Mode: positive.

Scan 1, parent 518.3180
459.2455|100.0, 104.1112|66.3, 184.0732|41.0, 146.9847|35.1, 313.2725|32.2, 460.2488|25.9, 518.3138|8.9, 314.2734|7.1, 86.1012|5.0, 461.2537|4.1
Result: Lipid LPC 16:0 (C24H50NO7P, [M+Na]+); chains and positions are not fixed. Eluted at 6.6 min.
Annotated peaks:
459.2455 C21H41NaO7P+ (C3H9N lost)
313.2725 C19H37O3+
146.9847 C4H4O4P+

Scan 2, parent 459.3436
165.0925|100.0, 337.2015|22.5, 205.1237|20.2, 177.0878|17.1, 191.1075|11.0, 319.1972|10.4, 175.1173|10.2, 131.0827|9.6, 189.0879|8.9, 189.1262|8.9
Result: Composition C29H47O4+; not identified further. Class: Prenol lipids. Eluted at 8.3 min.
Annotated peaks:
205.1237 C13H17O2+
191.1075 C12H15O2+
189.1262 C13H17O+
165.0925 C10H13O2+

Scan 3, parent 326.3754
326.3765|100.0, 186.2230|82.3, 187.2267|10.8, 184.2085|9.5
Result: [M]+ of C22H48N: Didecyl-dimethylammonium, CCCCCCCCCC[N+](C)(C)CCCCCCCCCC, or an isomer much like it. Class: Organonitrogen compounds. Eluted at 8.2 min.
Annotated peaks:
326.3765 C22H48N+ (precursor)
186.2230 C12H28N+
Chance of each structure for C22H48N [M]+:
Didecyl-dimethylammonium, CCCCCCCCCC[N+](C)(C)CCCCCCCCCC (0.96)
other (0.04)

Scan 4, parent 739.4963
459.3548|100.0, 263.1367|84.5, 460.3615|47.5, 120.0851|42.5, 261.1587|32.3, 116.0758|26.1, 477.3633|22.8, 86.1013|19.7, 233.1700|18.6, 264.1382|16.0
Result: Ion C42H67N4O7+, likely [M+H]+ of C42H66N4O7; structure open. Class: Carboxylic acids and derivatives. Eluted at 8.0 min.
Annotated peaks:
459.3548 C23H47N4O5+
261.1587 C15H21N2O2+

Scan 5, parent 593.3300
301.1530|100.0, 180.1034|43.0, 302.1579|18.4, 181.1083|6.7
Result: Composition C33H45N4O6+; not identified further. Class: Tetrapyrroles and derivatives. Eluted at 7.1 min.
Annotated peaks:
180.1034 C10H14NO2+

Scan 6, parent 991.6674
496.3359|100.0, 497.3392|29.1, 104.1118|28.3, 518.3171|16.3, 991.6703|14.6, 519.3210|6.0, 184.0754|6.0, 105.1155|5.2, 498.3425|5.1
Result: Composition C48H101N2O14P2+; not identified further. Eluted at 6.6 min.
Annotated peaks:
991.6703 C48H101N2O14P2+ (precursor)
184.0754 C12H10NO+

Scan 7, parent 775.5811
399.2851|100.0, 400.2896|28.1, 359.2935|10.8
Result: Composition C48H80NaO6+; not identified further. Eluted at 7.2 min.
Annotated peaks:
399.2851 C24H40NaO3+

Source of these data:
Source: Mus musculus
Mass spectrometer: maXis 4G
Time: time point 2
Material: feces
Extract: methanol-water (7:3)
Treatment: glycocholic acid gavage
Data set: Bile acids gavage experiment
